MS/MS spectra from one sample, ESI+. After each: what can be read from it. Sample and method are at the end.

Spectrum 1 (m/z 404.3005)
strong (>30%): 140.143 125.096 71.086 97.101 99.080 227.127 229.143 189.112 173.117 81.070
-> Tentative composition C21H42NO6+. Estimated probability 0.75. It comes off at 307 s.
Assigned peaks: 71.086: C5H11+ | 81.070: C6H9+ | 97.101: C7H13+ | 99.080: C6H11O+ | 125.096: C8H13O+ | 140.143: C9H18N+ | 173.117: C9H17O3+ | 189.112: C9H17O4+ | 229.143: C12H21O4+

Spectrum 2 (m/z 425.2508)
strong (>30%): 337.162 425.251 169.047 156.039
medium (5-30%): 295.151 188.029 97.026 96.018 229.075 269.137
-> Ion C21H38NaO7+, likely [M+Na]+ of C21H38O7; structure open. Estimated probability 0.93. It comes off at 317 s.
Assigned peaks: 97.026: C3H6NaO2+ | 169.047: C6H10NaO4+ | 269.137: C12H22NaO5+ | 295.151: C14H24NaO5+ | 337.162: C16H26NaO6+ (loss of C5H12O) | 425.251: C21H38NaO7+ precursor

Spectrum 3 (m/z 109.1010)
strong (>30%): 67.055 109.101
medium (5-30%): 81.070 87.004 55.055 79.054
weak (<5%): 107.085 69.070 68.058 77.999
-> Ion formula C8H13+; adduct and structure open. Estimated probability 1.00. It comes off at 304 s.
Assigned peaks: 55.055: C4H7+ (loss of C4H6) | 67.055: C5H7+ (loss of C3H6) | 79.054: C6H7+ (loss of C2H6) | 81.070: C6H9+ (loss of C2H4) | 109.101: C8H13+ precursor

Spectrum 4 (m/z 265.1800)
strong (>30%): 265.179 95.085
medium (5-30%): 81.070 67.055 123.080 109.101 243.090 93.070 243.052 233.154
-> Ion formula C16H25O3+; adduct and structure open. Estimated probability 1.00. It comes off at 316 s.
Assigned peaks: 67.055: C5H7+ | 81.070: C6H9+ | 93.070: C7H9+ | 95.085: C7H11+ | 109.101: C8H13+ | 123.080: C8H11O+ | 233.154: C15H21O2+ (loss of CH4O) | 265.179: C16H25O3+ precursor

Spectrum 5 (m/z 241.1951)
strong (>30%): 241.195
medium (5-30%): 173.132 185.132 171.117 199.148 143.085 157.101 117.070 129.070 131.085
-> Ion formula C18H25+; adduct and structure open. Estimated probability 0.99. It comes off at 307 s.
Assigned peaks: 117.070: C9H9+ | 129.070: C10H9+ | 131.085: C10H11+ | 143.085: C11H11+ (loss of C7H14) | 157.101: C12H13+ (loss of C6H12) | 171.117: C13H15+ (loss of C5H10) | 173.132: C13H17+ (loss of C5H8) | 185.132: C14H17+ (loss of C4H8) | 199.148: C15H19+ (loss of C3H6) | 241.195: C18H25+ precursor

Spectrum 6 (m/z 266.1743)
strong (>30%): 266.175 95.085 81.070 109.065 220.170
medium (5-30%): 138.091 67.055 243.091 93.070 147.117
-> Ion formula C15H24NO3+; adduct and structure open. Estimated probability 0.99. It comes off at 313 s.
Assigned peaks: 67.055: C5H7+ | 81.070: C6H9+ | 93.070: C7H9+ | 95.085: C7H11+ | 109.065: C7H9O+ | 138.091: C8H12NO+ | 147.117: C11H15+ | 220.170: C14H22NO+ (loss of CH2O2) | 266.175: C15H24NO3+ precursor

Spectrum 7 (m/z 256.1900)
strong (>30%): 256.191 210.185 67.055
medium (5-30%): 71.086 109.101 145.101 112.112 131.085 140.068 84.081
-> Ion C14H26NO3+, likely [M+H]+ of C14H25NO3; structure open. Estimated probability 0.77. It comes off at 312 s.
Assigned peaks: 67.055: C5H7+ | 71.086: C5H11+ | 84.081: C5H10N+ | 109.101: C8H13+ | 112.112: C7H14N+ | 131.085: C10H11+ | 145.101: C11H13+ | 210.185: C13H24NO+ (loss of CH2O2) | 256.191: C14H26NO3+ precursor

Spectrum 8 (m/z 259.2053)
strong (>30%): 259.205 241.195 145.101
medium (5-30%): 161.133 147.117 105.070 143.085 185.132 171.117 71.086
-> Ion formula C18H27O+; adduct and structure open. Class: Fatty Acyls. Estimated probability 1.00. It comes off at 327 s.
Assigned peaks: 71.086: C5H11+ | 105.070: C8H9+ | 143.085: C11H11+ | 145.101: C11H13+ | 147.117: C11H15+ | 161.133: C12H17+ (loss of C6H10O) | 171.117: C13H15+ (loss of C5H12O) | 185.132: C14H17+ (loss of C4H10O) | 241.195: C18H25+ (loss of H2O) | 259.205: C18H27O+ precursor

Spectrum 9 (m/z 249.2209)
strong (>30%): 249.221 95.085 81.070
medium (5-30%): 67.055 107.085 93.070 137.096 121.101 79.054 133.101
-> Ion formula C17H29O+; adduct and structure open. Estimated probability 1.00. It comes off at 304 s.
Assigned peaks: 67.055: C5H7+ | 79.054: C6H7+ | 81.070: C6H9+ | 93.070: C7H9+ | 95.085: C7H11+ | 107.085: C8H11+ | 121.101: C9H13+ | 133.101: C10H13+ | 137.096: C9H13O+ | 249.221: C17H29O+ precursor

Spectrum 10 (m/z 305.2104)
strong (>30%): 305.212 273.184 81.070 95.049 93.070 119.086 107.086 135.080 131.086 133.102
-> Ion formula C19H29O3+; adduct and structure open. Estimated probability 1.00. It comes off at 323 s.
Assigned peaks: 81.070: C6H9+ | 93.070: C7H9+ | 95.049: C6H7O+ | 107.086: C8H11+ | 119.086: C9H11+ | 131.086: C10H11+ | 133.102: C10H13+ | 135.080: C9H11O+ | 273.184: C18H25O2+ (loss of CH4O) | 305.212: C19H29O3+ precursor

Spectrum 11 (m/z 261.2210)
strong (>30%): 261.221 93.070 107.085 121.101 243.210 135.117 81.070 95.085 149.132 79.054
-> Ion formula C18H29O+; adduct and structure open. Estimated probability 1.00. It comes off at 333 s.
Assigned peaks: 79.054: C6H7+ | 81.070: C6H9+ | 93.070: C7H9+ | 95.085: C7H11+ | 107.085: C8H11+ | 121.101: C9H13+ | 135.117: C10H15+ | 149.132: C11H17+ | 243.210: C18H27+ (loss of H2O) | 261.221: C18H29O+ precursor

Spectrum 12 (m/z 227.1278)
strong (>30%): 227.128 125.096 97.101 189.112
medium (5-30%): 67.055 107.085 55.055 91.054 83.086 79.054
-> Ion formula C12H19O4+; adduct and structure open. Estimated probability 1.00. It comes off at 300 s.
Assigned peaks: 55.055: C4H7+ | 67.055: C5H7+ | 79.054: C6H7+ | 83.086: C6H11+ | 91.054: C7H7+ | 97.101: C7H13+ | 107.085: C8H11+ | 125.096: C8H13O+ | 189.112: C9H17O4+ (loss of C3H2) | 227.128: C12H19O4+ precursor

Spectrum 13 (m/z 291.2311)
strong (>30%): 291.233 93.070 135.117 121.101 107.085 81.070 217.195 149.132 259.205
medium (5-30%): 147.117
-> Ion formula C19H31O2+; adduct and structure open. Class: Fatty Acyls. Estimated probability 1.00. It comes off at 305 s.
Assigned peaks: 81.070: C6H9+ | 93.070: C7H9+ | 107.085: C8H11+ | 121.101: C9H13+ | 135.117: C10H15+ | 147.117: C11H15+ | 149.132: C11H17+ | 217.195: C16H25+ (loss of C3H6O2) | 259.205: C18H27O+ (loss of CH4O) | 291.233: C19H31O2+ precursor

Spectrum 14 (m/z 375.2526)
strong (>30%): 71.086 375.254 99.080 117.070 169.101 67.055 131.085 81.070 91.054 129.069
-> Ion formula C23H35O4+; adduct and structure open. Estimated probability 1.00. It comes off at 326 s.
Assigned peaks: 67.055: C5H7+ | 71.086: C5H11+ | 81.070: C6H9+ | 91.054: C7H7+ | 99.080: C6H11O+ | 117.070: C9H9+ | 129.069: C10H9+ | 131.085: C10H11+ | 169.101: C13H13+ | 375.254: C23H35O4+ precursor

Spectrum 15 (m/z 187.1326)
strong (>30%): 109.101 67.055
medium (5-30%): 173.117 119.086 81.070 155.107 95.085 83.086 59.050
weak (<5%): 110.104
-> Ion C10H19O3+, likely [M+H]+ of C10H18O3; structure open. Estimated probability 0.99. It comes off at 306 s.
Assigned peaks: 59.050: C3H7O+ | 67.055: C5H7+ | 81.070: C6H9+ | 83.086: C6H11+ | 95.085: C7H11+ (loss of C3H8O3) | 109.101: C8H13+ (loss of C2H6O3) | 119.086: C9H11+ (loss of CH8O3) | 155.107: C9H15O2+ (loss of CH4O) | 173.117: C9H17O3+ (loss of CH2)
Structure candidates for C10H18O3 [M+H]+, most likely first: Methyl 9-oxononanoate, COC(=O)CCCCCCCC=O: 0.18 | something else: 0.82

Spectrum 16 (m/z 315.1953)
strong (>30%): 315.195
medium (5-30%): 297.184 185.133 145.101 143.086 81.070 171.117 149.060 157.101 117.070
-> Ion formula C20H27O3+; adduct and structure open. Estimated probability 0.99. It comes off at 318 s.
Assigned peaks: 81.070: C6H9+ | 117.070: C9H9+ | 143.086: C11H11+ | 145.101: C11H13+ | 149.060: C9H9O2+ | 157.101: C12H13+ | 171.117: C13H15+ | 185.133: C14H17+ | 297.184: C20H25O2+ (loss of H2O) | 315.195: C20H27O3+ precursor
Structure candidates for C20H28O4 [M+H-H2O]+, most likely first: CCCCCC(=O)C=CC1C=CC(=O)C1CC=CCCCC(=O)O: 0.16 | something else: 0.84

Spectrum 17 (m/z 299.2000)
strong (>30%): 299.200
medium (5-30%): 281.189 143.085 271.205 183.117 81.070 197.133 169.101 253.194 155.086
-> Ion formula C20H27O2+; adduct and structure open. Estimated probability 1.00. It comes off at 331 s.
Assigned peaks: 81.070: C6H9+ | 143.085: C11H11+ | 155.086: C12H11+ | 169.101: C13H13+ | 183.117: C14H15+ | 197.133: C15H17+ | 253.194: C19H25+ (loss of CH2O2) | 271.205: C19H27O+ (loss of CO) | 281.189: C20H25O+ (loss of H2O) | 299.200: C20H27O2+ precursor

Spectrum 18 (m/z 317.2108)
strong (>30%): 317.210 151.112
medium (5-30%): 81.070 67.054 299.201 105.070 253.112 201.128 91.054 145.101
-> Ion formula C20H29O3+; adduct and structure open. Estimated probability 1.00. It comes off at 304 s.
Assigned peaks: 67.054: C5H7+ | 81.070: C6H9+ | 91.054: C7H7+ | 105.070: C8H9+ | 145.101: C11H13+ | 151.112: C10H15O+ | 201.128: C14H17O+ | 299.201: C20H27O2+ (loss of H2O) | 317.210: C20H29O3+ precursor

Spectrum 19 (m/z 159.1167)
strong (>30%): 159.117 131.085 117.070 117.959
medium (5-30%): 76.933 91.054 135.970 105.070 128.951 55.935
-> Ion formula C12H15+; adduct and structure open. Estimated probability 0.96. It comes off at 317 s.
Assigned peaks: 91.054: C7H7+ (loss of C5H8) | 105.070: C8H9+ (loss of C4H6) | 117.070: C9H9+ (loss of C3H6) | 131.085: C10H11+ (loss of C2H4) | 159.117: C12H15+ precursor

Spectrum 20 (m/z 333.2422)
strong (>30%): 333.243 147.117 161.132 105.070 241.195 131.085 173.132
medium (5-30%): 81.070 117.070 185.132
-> Ion formula C21H33O3+; adduct and structure open. Estimated probability 0.99. It comes off at 312 s.
Assigned peaks: 81.070: C6H9+ | 105.070: C8H9+ | 117.070: C9H9+ | 131.085: C10H11+ | 147.117: C11H15+ | 161.132: C12H17+ | 173.132: C13H17+ | 185.132: C14H17+ | 241.195: C18H25+ (loss of C3H8O3) | 333.243: C21H33O3+ precursor

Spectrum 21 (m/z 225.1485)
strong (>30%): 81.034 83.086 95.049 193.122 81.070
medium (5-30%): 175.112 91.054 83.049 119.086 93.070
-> Ion C13H21O3+, likely [M+H]+ of C13H20O3; structure open. Estimated probability 0.98. It comes off at 325 s.
Assigned peaks: 81.034: C5H5O+ | 81.070: C6H9+ | 83.049: C5H7O+ | 83.086: C6H11+ | 91.054: C7H7+ | 93.070: C7H9+ | 95.049: C6H7O+ | 119.086: C9H11+ | 175.112: C12H15O+ (loss of CH6O2) | 193.122: C12H17O2+ (loss of CH4O)
Structure candidates for C13H20O3 [M+H]+, most likely first: methyl 8-(furan-2-yl)octanoate, COC(=O)CCCCCCCc1ccco1: 0.28 | 1-(furan-2-yl)-6-methoxy-6-methylheptan-3-one, COC(C)(C)CCC(=O)CCc1ccco1: 0.04 | something else: 0.68

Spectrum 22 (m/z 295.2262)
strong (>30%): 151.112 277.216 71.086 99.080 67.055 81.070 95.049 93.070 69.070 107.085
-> Ion formula C18H31O3+; adduct and structure open. Estimated probability 1.00. It comes off at 319 s.
Assigned peaks: 67.055: C5H7+ | 69.070: C5H9+ | 71.086: C5H11+ | 81.070: C6H9+ | 93.070: C7H9+ | 95.049: C6H7O+ | 99.080: C6H11O+ | 107.085: C8H11+ | 151.112: C10H15O+ | 277.216: C18H29O2+ (loss of H2O)

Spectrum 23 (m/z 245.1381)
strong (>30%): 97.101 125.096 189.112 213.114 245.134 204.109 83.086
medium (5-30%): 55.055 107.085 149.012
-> Ion formula C12H21O5+; adduct and structure open. Estimated probability 0.99. It comes off at 299 s.
Assigned peaks: 55.055: C4H7+ | 83.086: C6H11+ | 97.101: C7H13+ | 107.085: C8H11+ | 125.096: C8H13O+ | 189.112: C9H17O4+ (loss of C3H4O)

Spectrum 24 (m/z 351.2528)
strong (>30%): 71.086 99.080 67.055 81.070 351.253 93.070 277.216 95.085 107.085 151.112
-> Ion formula C21H35O4+; adduct and structure open. Estimated probability 1.00. It comes off at 306 s.
Assigned peaks: 67.055: C5H7+ | 71.086: C5H11+ | 81.070: C6H9+ | 93.070: C7H9+ | 95.085: C7H11+ | 99.080: C6H11O+ | 107.085: C8H11+ | 151.112: C10H15O+ | 277.216: C18H29O2+ (loss of C3H6O2) | 351.253: C21H35O4+ precursor

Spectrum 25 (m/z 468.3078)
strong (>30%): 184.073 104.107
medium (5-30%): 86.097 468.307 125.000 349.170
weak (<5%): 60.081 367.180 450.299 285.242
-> LPC 14:0, C22H46NO7P, [M+H]+; lysophosphatidylcholine by its class-specific fragments. The spectrum gives chain length, not branching or attachment site. It comes off at 336 s.
Assigned peaks: 60.081: C3H10N+ | 86.097: C5H12N+ | 104.107: C5H14NO+ | 125.000: C2H6O4P+ | 184.073: C5H15NO4P+ | 468.307: C22H47NO7P+ precursor

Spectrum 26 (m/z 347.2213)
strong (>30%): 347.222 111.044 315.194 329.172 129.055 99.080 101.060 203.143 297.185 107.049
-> Ion formula C21H31O4+; adduct and structure open. Estimated probability 0.99. It comes off at 314 s.
Assigned peaks: 99.080: C6H11O+ | 101.060: C5H9O2+ | 107.049: C7H7O+ | 111.044: C6H7O2+ | 129.055: C6H9O3+ | 203.143: C14H19O+ | 297.185: C20H25O2+ (loss of CH6O2) | 347.222: C21H31O4+ precursor
Structure candidates for C21H32O5 [M+H-H2O]+, most likely first: CCCCCC(O)C=CC1C=CC(=O)C1CC(=O)CCCCC(=O)OC (in silico): 0.05 | CCCCCC(=O)C=CC1C(O)CC(=O)C1CC=CCCCC(=O)OC: 0.04 | something else: 0.91

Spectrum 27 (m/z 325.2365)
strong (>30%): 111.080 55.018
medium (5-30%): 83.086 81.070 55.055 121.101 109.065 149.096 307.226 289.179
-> Ion formula C19H33O4+; adduct and structure open. Estimated probability 0.93. It comes off at 295 s.
Assigned peaks: 55.018: C3H3O+ | 55.055: C4H7+ | 81.070: C6H9+ | 83.086: C6H11+ | 109.065: C7H9O+ | 111.080: C7H11O+ | 121.101: C9H13+ | 149.096: C10H13O+ | 307.226: C19H31O3+ (loss of H2O)

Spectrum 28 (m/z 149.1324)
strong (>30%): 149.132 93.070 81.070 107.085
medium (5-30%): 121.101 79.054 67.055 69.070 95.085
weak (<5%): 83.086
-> Ion formula C11H17+; adduct and structure open. Estimated probability 1.00. It comes off at 306 s.
Assigned peaks: 67.055: C5H7+ (loss of C6H10) | 69.070: C5H9+ (loss of C6H8) | 79.054: C6H7+ (loss of C5H10) | 81.070: C6H9+ (loss of C5H8) | 83.086: C6H11+ (loss of C5H6) | 93.070: C7H9+ (loss of C4H8) | 95.085: C7H11+ (loss of C4H6) | 107.085: C8H11+ (loss of C3H6) | 121.101: C9H13+ (loss of C2H4) | 149.132: C11H17+ precursor

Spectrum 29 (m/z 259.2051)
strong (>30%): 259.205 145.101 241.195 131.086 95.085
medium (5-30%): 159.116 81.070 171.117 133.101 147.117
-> Ion formula C18H27O+; adduct and structure open. Estimated probability 1.00. It comes off at 297 s.
Assigned peaks: 81.070: C6H9+ | 95.085: C7H11+ | 131.086: C10H11+ | 133.101: C10H13+ | 145.101: C11H13+ | 147.117: C11H15+ | 159.116: C12H15+ | 171.117: C13H15+ (loss of C5H12O) | 241.195: C18H25+ (loss of H2O) | 259.205: C18H27O+ precursor

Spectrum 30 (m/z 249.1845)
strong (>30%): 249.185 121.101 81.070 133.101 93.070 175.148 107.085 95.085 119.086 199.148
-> Ion formula C16H25O2+; adduct and structure open. Estimated probability 1.00. It comes off at 326 s.
Assigned peaks: 81.070: C6H9+ | 93.070: C7H9+ | 95.085: C7H11+ | 107.085: C8H11+ | 119.086: C9H11+ | 121.101: C9H13+ | 133.101: C10H13+ | 175.148: C13H19+ (loss of C3H6O2) | 199.148: C15H19+ (loss of CH6O2) | 249.185: C16H25O2+ precursor

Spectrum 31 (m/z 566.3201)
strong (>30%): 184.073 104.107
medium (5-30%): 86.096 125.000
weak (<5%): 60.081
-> Ion formula C28H50NNaO7P+; adduct and structure open. Class: Glycerophospholipids. Estimated probability 0.98. It comes off at 298 s.
Assigned peaks: 60.081: C3H10N+ | 86.096: C5H12N+ | 104.107: C5H14NO+

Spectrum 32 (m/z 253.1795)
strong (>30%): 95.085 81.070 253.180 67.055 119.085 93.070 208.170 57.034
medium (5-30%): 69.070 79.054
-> Ion formula C15H25O3+; adduct and structure open. Estimated probability 1.00. It comes off at 308 s.
Assigned peaks: 57.034: C3H5O+ | 67.055: C5H7+ | 69.070: C5H9+ | 79.054: C6H7+ | 81.070: C6H9+ | 93.070: C7H9+ | 95.085: C7H11+ | 119.085: C9H11+ | 253.180: C15H25O3+ precursor

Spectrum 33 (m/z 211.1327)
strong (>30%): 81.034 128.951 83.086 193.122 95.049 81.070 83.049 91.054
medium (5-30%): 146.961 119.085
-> Ion C12H19O3+, likely [M+H]+ of C12H18O3; structure open. Estimated probability 0.93. It comes off at 325 s.
Assigned peaks: 81.034: C5H5O+ | 81.070: C6H9+ | 83.049: C5H7O+ | 83.086: C6H11+ | 91.054: C7H7+ | 95.049: C6H7O+ | 119.085: C9H11+ (loss of C3H8O3) | 193.122: C12H17O2+ (loss of H2O)
Structure candidates for C12H18O3 [M+H]+, most likely first: 2-furan-octanoic acid, O=C(O)CCCCCCCc1ccco1: 0.44 | something else: 0.56

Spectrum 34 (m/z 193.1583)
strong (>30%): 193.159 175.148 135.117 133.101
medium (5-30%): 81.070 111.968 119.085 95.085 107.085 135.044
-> Ion C13H21O+, likely [M+H]+ of C13H20O; structure open. Estimated probability 0.86. It comes off at 312 s.
Assigned peaks: 81.070: C6H9+ | 95.085: C7H11+ (loss of C6H10O) | 107.085: C8H11+ (loss of C5H10O) | 119.085: C9H11+ (loss of C4H10O) | 133.101: C10H13+ (loss of C3H8O) | 135.117: C10H15+ (loss of C3H6O) | 175.148: C13H19+ (loss of H2O) | 193.159: C13H21O+ precursor
Structure candidates for C13H20O [M+H]+, most likely first: Ionone, CC(=O)C=CC1C(C)=CCCC1(C)C: 0.20 | trideca-4,7,10-trien-2-one, CCC=CCC=CCC=CCC(C)=O: 0.05 | 11-methyldodeca-3,5,7-trien-2-one, CC(=O)C=CC=CC=CCCC(C)C: 0.04 | something else: 0.71

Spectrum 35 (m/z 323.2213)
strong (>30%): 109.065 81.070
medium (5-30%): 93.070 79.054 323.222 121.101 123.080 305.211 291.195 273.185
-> Ion formula C19H31O4+; adduct and structure open. Estimated probability 0.99. It comes off at 320 s.
Assigned peaks: 79.054: C6H7+ | 81.070: C6H9+ | 93.070: C7H9+ | 109.065: C7H9O+ | 121.101: C9H13+ | 123.080: C8H11O+ | 273.185: C18H25O2+ (loss of CH6O2) | 291.195: C18H27O3+ (loss of CH4O) | 305.211: C19H29O3+ (loss of H2O) | 323.222: C19H31O4+ precursor
Structure candidates for C19H30O4 [M+H]+, most likely first: CCC1=C(C=CC(O)CCCCCCCC(=O)OC)CCC1=O: 0.06 | CCC1C=CC(=O)C1C=CC(O)CCCCCCCC(=O)OC: 0.04 | something else: 0.90

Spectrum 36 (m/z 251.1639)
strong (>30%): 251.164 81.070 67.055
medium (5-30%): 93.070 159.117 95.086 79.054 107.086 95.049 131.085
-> Ion formula C15H23O3+; adduct and structure open. Estimated probability 1.00. It comes off at 319 s.
Assigned peaks: 67.055: C5H7+ | 79.054: C6H7+ | 81.070: C6H9+ | 93.070: C7H9+ | 95.049: C6H7O+ | 95.086: C7H11+ | 107.086: C8H11+ | 131.085: C10H11+ | 159.117: C12H15+ (loss of C3H8O3) | 251.164: C15H23O3+ precursor

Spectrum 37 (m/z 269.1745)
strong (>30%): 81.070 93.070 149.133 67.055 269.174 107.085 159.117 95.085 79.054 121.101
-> Ion formula C15H25O4+; adduct and structure open. Estimated probability 1.00. It comes off at 299 s.
Assigned peaks: 67.055: C5H7+ | 79.054: C6H7+ | 81.070: C6H9+ | 93.070: C7H9+ | 95.085: C7H11+ | 107.085: C8H11+ | 121.101: C9H13+ | 149.133: C11H17+ | 159.117: C12H15+ | 269.174: C15H25O4+ precursor

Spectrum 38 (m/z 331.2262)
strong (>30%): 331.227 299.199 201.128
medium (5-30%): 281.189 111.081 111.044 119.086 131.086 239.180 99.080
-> Ion formula C21H31O3+; adduct and structure open. Estimated probability 1.00. It comes off at 330 s.
Assigned peaks: 99.080: C6H11O+ | 111.044: C6H7O2+ | 111.081: C7H11O+ | 119.086: C9H11+ | 131.086: C10H11+ | 201.128: C14H17O+ | 239.180: C18H23+ (loss of C3H8O3) | 281.189: C20H25O+ (loss of CH6O2) | 299.199: C20H27O2+ (loss of CH4O) | 331.227: C21H31O3+ precursor

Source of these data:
Species: Mus musculus
Acquired on: Q Exactive
Extract: methanol-water (1:1)
Sex: female
Material: kidney
Method: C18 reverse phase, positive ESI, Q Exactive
Title: ABX 3D Mouse Plates 17-21
